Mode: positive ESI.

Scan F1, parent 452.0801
strong (>30%): 452.079 [C17H19NNaO12+ precursor] 186.017 [C8H5NNaO3+]
medium (5-30%): 254.033 294.030 271.043 [C9H12NaO8+] 272.045 312.045 [C11H13NaO9+•] 227.056 [C10H11O6+] 86.097 [C5H12N+] 270.033 [C9H11NaO8+•] 289.145 147.046 289.057 [C11H13O9+] 204.029 [C10H6NO4+] 185.043 [C8H9O5+] 169.048 [C8H9O4+] 286.148
weak (<5%): 310.029 268.153 292.016 187.022 85.029 [C4H5O2+]
Annotation: Ion C17H19NNaO12+, likely [M+Na]+ of C17H19NO12; structure open. This ion alone may not settle the call. Estimated probability 0.92. It comes off at 2.2 min.

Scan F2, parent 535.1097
strong (>30%): 287.055 [C15H11O6+]
medium (5-30%): 288.058 179.048 [C13H7O+] 308.090 431.189 162.022 503.208
weak (<5%): 76.022 211.133 193.123 177.054 177.033 233.059 535.106 [C24H23O14+ precursor] 130.050 504.214
Annotation: The ion is C24H23O14+. Class: Flavonoids. Estimated probability 1.00. It comes off at 2.3 min.

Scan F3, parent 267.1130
strong (>30%): 267.113 [C16H15N2O2+ precursor]
medium (5-30%): 239.118 [C15H15N2O+] 221.108 [C15H13N2+]
weak (<5%): 249.102 [C16H13N2O+] 240.122 164.071 [C9H10NO2+] 166.052 [C11H6N2+•] 81.071 [C6H9+] 211.126 250.108 226.107 163.040 105.071 [C8H9+] 136.063 222.113 81.034 [C5H5O+] 121.102 225.105 95.050 [C6H7O+] 107.087 110.061 [C6H8NO+] 123.044 [C7H7O2+]
Annotation: The ion is C16H15N2O2+. Estimated probability 0.94. It comes off at 2.4 min.

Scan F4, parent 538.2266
strong (>30%): 137.060 [C8H9O2+] 175.075 [C11H11O2+] 311.132 [C12H23O9+]
medium (5-30%): 209.085 [C14H11NO+•] 279.105 [C21H13N+•] 149.061 161.061 251.110 85.029 [C4H5O2+] 187.077 181.087 [C10H13O3+] 323.132 [C13H23O9+] 303.054 433.023 291.104 138.064 177.057 166.052
weak (<5%): 127.040 145.103 513.386 97.029 [C5H5O2+]
Annotation: The ion is C26H36NO11+. Estimated probability 0.99. It comes off at 2.5 min.

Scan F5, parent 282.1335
strong (>30%): 236.128 [C13H18NO3+]
medium (5-30%): 122.060 [C7H8NO+] 237.131 206.117 [C12H16NO2+] 218.118 [C13H16NO2+] 188.107 [C12H14NO+] 238.144 [C13H20NO3+] 190.123 [C12H16NO+] 265.191 264.123 [C14H18NO4+] 178.123 [C11H16NO+] 110.024 [C5H4NO2+]
weak (<5%): 208.134 [C12H18NO2+] 163.112 [C11H15O+] 110.060 135.117 197.012 209.117 105.069 96.044 282.135 [C14H20NO5+ precursor] 124.075
Annotation: Ion C14H20NO5+, likely [M+H]+ of C14H19NO5; structure open. Estimated probability 0.94. It comes off at 2.6 min.

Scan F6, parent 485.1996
strong (>30%): 485.199 [C21H34NaO11+ precursor]
medium (5-30%): 323.146 [C15H24NaO6+]
weak (<5%): 249.110 [C12H18NaO4+] 259.078 [C9H16NaO7+] 324.150 203.053 [C6H12NaO6+] 305.137 [C15H22NaO5+] 212.113
Annotation: Ion C21H34NaO11+, likely [M+Na]+ of C21H34O11; structure open. Estimated probability 0.99. It comes off at 2.7 min.

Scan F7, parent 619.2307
strong (>30%): 287.054 472.173 [C23H26N3O8+] 601.222 [C28H31F2N6O7+] 454.084 155.082 294.138 526.193 [C25H28N5O8+] 453.085 [C18H15F2N4O8+] 337.127 602.233 [C28H32F2N6O7+•] 248.131 231.046
medium (5-30%): 455.088 369.148 199.073 237.032 435.164 216.103 140.070 472.113 257.079 473.188
Annotation: Formula C28H32F2N6O8 ([M+H]+), rings plus double bonds: 15. No structure assigned. It comes off at 2.7 min.

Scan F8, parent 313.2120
strong (>30%): 278.175 [C16H24NO3+]
medium (5-30%): 295.201 [C16H27N2O3+] 279.178 126.091 [C7H12NO+] 313.213 [C16H29N2O4+ precursor] 250.143 [C14H20NO3+] 124.076 [C7H10NO+] 154.087 [C8H12NO2+] 133.065 [C9H9O+] 75.092 [C3H11N2+] 278.146
weak (<5%): 227.132 296.210 266.915 269.110 138.093 113.072 252.163 266.177 296.154 133.102
Annotation: Tentative composition C16H29N2O4+. Estimated probability 0.63. It comes off at 2.7 min.

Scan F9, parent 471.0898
strong (>30%): 471.090 [C21H20NaO11+ precursor]
medium (5-30%): 309.036 [C15H10NaO6+] 185.042 [C6H10NaO5+] 308.029 [C15H9NaO6+•] 310.039
weak (<5%): 130.050 186.048 309.222 309.002 85.029 [C4H5O2+] 311.151 307.995
Annotation: The ion is C21H20NaO11+. Estimated probability 0.99. It comes off at 2.7 min.

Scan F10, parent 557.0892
strong (>30%): 557.090 [C24H22NaO14+ precursor] 309.036 [C15H10NaO6+]
medium (5-30%): 513.098 [C23H22NaO12+] 308.030 [C15H9NaO6+•] 271.046 [C11H11O8+] 471.098 227.056 [C10H11O6+]
weak (<5%): 310.044 [C15H11NaO6+•] 140.069 514.111 369.095 125.136 405.669 84.082 85.029 [C4H5O2+] 148.041 271.019 205.792
Annotation: Ion C24H22NaO14+, likely [M+Na]+ of C24H22O14; structure open. Estimated probability 0.96. It comes off at 2.9 min.
Chance of each structure for C24H22O14 [M+Na]+: UNII-Y21Y84KXUM, O=C(O)CC(=O)OCC1OC(Oc2c(-c3ccc(O)cc3)oc3cc(O)cc(O)c3c2=O)C(O)C(O)C1O (49%) | O=C(O)CC(=O)OC1C(O)C(CO)OC(Oc2c(-c3ccc(O)cc3)oc3cc(O)cc(O)c3c2=O)C1O (13%) | O=C(O)CC(=O)OC1C(CO)OC(Oc2c(-c3ccc(O)cc3)oc3cc(O)cc(O)c3c2=O)C(O)C1O (11%) | something else (27%)

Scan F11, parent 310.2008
strong (>30%): 310.200 [C17H28NO4+ precursor]
medium (5-30%): 86.060 [C4H8NO+] 93.070 [C7H9+] 274.180 [C17H24NO2+] 79.054 [C6H7+] 189.129 [C13H17O+] 81.070 [C6H9+]
weak (<5%): 105.071 150.093 87.045 [C4H7O2+] 147.119 91.055 [C7H7+] 171.119 95.086 [C7H11+] 133.103 121.066 161.134 224.166 [C13H22NO2+] 84.045 [C4H6NO+] 206.156 181.088 98.061 [C5H8NO+]
Annotation: The ion is C17H28NO4+. Estimated probability 1.00. It comes off at 2.9 min.

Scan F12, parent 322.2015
strong (>30%): 322.201 [C18H28NO4+ precursor]
medium (5-30%): 304.190 [C18H26NO3+] 180.102 [C10H14NO2+] 276.195 [C17H26NO2+] 229.078 317.071 305.197 [C18H27NO3+•] 114.056 81.071 [C6H9+]
weak (<5%): 264.125 79.055 [C6H7+] 105.071 [C8H9+] 109.066 [C7H9O+] 277.201 95.086 [C7H11+] 91.055 [C7H7+] 93.071 [C7H9+] 84.045 [C4H6NO+] 130.051 166.088 121.066 [C8H9O+] 85.029 [C4H5O2+]
Annotation: The ion is C18H28NO4+. Estimated probability 0.99. It comes off at 2.9 min.

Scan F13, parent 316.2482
strong (>30%): 130.123 [C7H16NO+]
medium (5-30%): 316.248 [C17H34NO4+ precursor] 131.126 298.237 [C17H32NO3+] 121.066 230.121
weak (<5%): 85.029 81.070 284.229
Annotation: The ion is C17H34NO4+. Estimated probability 1.00. It comes off at 3.0 min.

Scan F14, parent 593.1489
strong (>30%): 341.066 [C18H13O7+] 357.060 [C18H13O8+] 85.029 [C4H5O2+] 413.087 [C21H17O9+] 299.054 [C16H11O6+] 339.050 [C18H11O7+]
medium (5-30%): 431.097 [C21H19O10+] 395.076 [C21H15O8+] 359.076 [C18H15O8+] 313.069 [C17H13O6+] 329.064 [C17H13O7+] 342.075 [C18H14O7+•] 311.060 [C10H15O11+] 323.055 [C18H11O6+] 367.082 [C20H15O7+] 287.055 [C15H11O6+] 358.071 360.086 503.127 325.076 [C11H17O11+] 340.059 449.116
Annotation: Ion C27H29O15+, likely [M+H]+ of C27H28O15; structure open. Class: Flavonoids. Estimated probability 0.96. It comes off at 3.0 min.

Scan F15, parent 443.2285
strong (>30%): 127.039 [C6H7O3+] 81.034 [C5H5O+] 109.028 [C6H5O2+]
medium (5-30%): 85.029 [C4H5O2+] 213.040 [C9H9O6+] 313.075 81.071 [C6H9+] 133.103 427.108 99.044 [C5H7O2+] 87.056 105.071 [C8H9+] 409.096 257.177 343.086 151.113 216.125 95.086 [C7H11+] 385.035 133.062 121.067 97.102 [C7H13+]
Annotation: The ion is C22H35O9+. Estimated probability 0.95. It comes off at 3.1 min.

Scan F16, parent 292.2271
strong (>30%): 292.227 [C18H30NO2+ precursor]
medium (5-30%): 204.138 [C13H18NO+] 222.149 [C13H20NO2+]
weak (<5%): 107.086 [C8H11+] 275.204 81.070 [C6H9+] 95.086 [C7H11+] 133.103 205.144 101.061 176.146 109.102 93.071 [C7H9+] 223.155 [C13H21NO2+•] 105.071 119.086 [C9H11+] 79.055 [C6H7+] 91.055 [C7H7+] 121.102 159.118 123.081 [C8H11O+] 123.118 [C9H15+]
Annotation: Ion C18H30NO2+, likely [M+H]+ of C18H29NO2; structure open. Estimated probability 0.91. It comes off at 3.1 min.

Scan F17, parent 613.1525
strong (>30%): 613.152 [C28H30NaO14+ precursor] 347.052 [C18H12NaO6+] 467.094 [C22H20NaO10+]
medium (5-30%): 365.069 [C11H18NaO12+] 449.091 468.103 363.053 [C11H16NaO12+] 511.127 85.029 [C4H5O2+] 335.058 [C10H16NaO11+] 434.109 398.088 109.029 [C6H5O2+] 336.062 395.080 300.059 147.045 364.060 166.051 114.143 301.121 240.215
Annotation: Ion C28H30NaO14+, likely [M+Na]+ of C28H30O14; structure open. Estimated probability 0.95. It comes off at 3.1 min.

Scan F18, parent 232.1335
strong (>30%): 105.070 [C8H9+] 111.044 [C6H7O2+] 216.139 122.096 [C8H12N+] 232.134 [C14H18NO2+ precursor] 83.049 [C5H7O+]
medium (5-30%): 95.049 [C6H7O+] 84.960 210.951 214.126 191.146 112.048 106.074
weak (<5%): 119.086 [C9H11+] 107.050 174.130 215.146 145.103 123.101 228.963 107.087 124.088
Annotation: Ion C14H18NO2+, likely [M+H]+ of C14H17NO2; structure open. Estimated probability 0.98. It comes off at 3.5 min.
Chance of each structure for C14H17NO2 [M+H]+: [5-[(2-phenylethylamino)methyl]furan-2-yl]methanol, OCc1ccc(CNCCc2ccccc2)o1 (13%) | something else (87%)

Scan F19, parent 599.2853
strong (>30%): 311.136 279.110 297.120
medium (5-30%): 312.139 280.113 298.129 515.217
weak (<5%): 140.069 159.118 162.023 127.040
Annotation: Not annotated. It comes off at 3.6 min.

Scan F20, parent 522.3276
strong (>30%): 198.089 [C10H14O4+•] 275.200 [C18H27O2+] 107.085 [C8H11+] 125.096 [C8H13O+]
medium (5-30%): 139.015 203.128 [C10H19O4+] 86.096 97.102 [C7H13+] 173.119 [C12H15N+•] 133.103 289.221 257.194 81.071 [C6H9+] 187.135 [C13H17N+•] 105.071 104.108 121.103 95.087 109.102 119.087 97.066 [C6H9O+] 522.333 [C25H48NO10+ precursor]
Annotation: The ion is C25H48NO10+. Estimated probability 0.93. It comes off at 3.8 min.

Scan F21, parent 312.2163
strong (>30%): 294.206 [C17H28NO3+] 88.112 [C5H14N+] 207.102
medium (5-30%): 179.107 [C11H15O2+] 109.028 [C6H5O2+] 161.096 [C11H13O+] 295.209 238.143 [C13H20NO3+] 189.091 276.200 225.113 [C12H17O4+] 133.101 [C10H13+] 107.049 [C7H7O+] 248.205 96.045 [C5H6NO+] 224.129 [C12H18NO3+] 171.081 [C12H11O+] 248.901 95.086 [C7H11+] 206.121 81.071 [C6H9+] 111.082
Annotation: Ion C17H30NO4+, likely [M+H]+ of C17H29NO4; structure open. Estimated probability 0.77. It comes off at 3.9 min.

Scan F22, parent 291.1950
strong (>30%): 291.195 [C18H27O3+ precursor] 81.070 [C6H9+] 273.184 [C18H25O2+] 119.085 [C9H11+]
medium (5-30%): 145.101 [C11H13+] 95.086 [C7H11+] 193.122 107.086 [C8H11+] 93.070 [C7H9+] 147.080 [C10H11O+] 131.086 [C10H11+] 225.149 79.054 [C6H7+] 123.080 [C8H11O+] 105.070 [C8H9+] 135.081 [C9H11O+] 95.049 [C6H7O+] 83.086 [C6H11+] 149.096 [C10H13O+] 121.101 135.117 [C10H15+] 133.101 [C10H13+]
Annotation: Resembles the [M+H-H2O]+ spectrum of FA 18:3;O2 (m/z 293.2111); the precursor differs by -H2. That gives C18H27O3+. Treat the relationship as a lead only. It comes off at 3.9 min.

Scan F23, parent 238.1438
strong (>30%): 178.123 [C11H16NO+] 238.144 [C13H20NO3+ precursor]
medium (5-30%): 179.126 109.065 [C7H9O+] 137.098
weak (<5%): 93.070 [C7H9+] 181.124 109.102 136.114 95.086 147.119 81.071 105.071 103.076 95.050 79.055 123.081 91.055
Annotation: The ion is C13H20NO3+. Estimated probability 1.00. It comes off at 4.0 min.

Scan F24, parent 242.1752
strong (>30%): 210.149 [C12H20NO2+] 154.086 [C8H12NO2+]
medium (5-30%): 140.071 [C7H10NO2+] 211.152 124.076 [C7H10NO+] 242.175 [C13H24NO3+ precursor] 155.092
weak (<5%): 122.061 211.134 81.070 112.077
Annotation: Ion C13H24NO3+, likely [M+H]+ of C13H23NO3; structure open. Estimated probability 0.94. It comes off at 4.1 min.

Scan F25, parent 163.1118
strong (>30%): 163.112 [C11H15O+ precursor] 145.101 [C11H13+] 100.024 93.070 [C7H9+] 107.086 [C8H11+] 139.982 135.117 [C10H15+] 117.070 [C9H9+]
medium (5-30%): 79.054 [C6H7+] 105.070 [C8H9+] 119.086 [C9H11+] 118.035 116.966 91.054 [C7H7+] 121.065 [C8H9O+] 107.049 [C7H7O+] 95.049 [C6H7O+] 81.070 [C6H9+] 95.085 [C7H11+] 140.030 121.101 82.014
Annotation: The ion is C11H15O+. Estimated probability 0.98. It comes off at 4.2 min.

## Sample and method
Organism or sample type: Zea mays with Bacillus subtilis
Acquired on: Q-Exactive
Preparation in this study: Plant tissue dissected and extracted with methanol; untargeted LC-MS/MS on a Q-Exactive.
This injection: extract: methanol; material: corn plant tissue; treatment: Bacillus subtilis inoculation
Data set: Corn-Bacillus Interaction V
Repository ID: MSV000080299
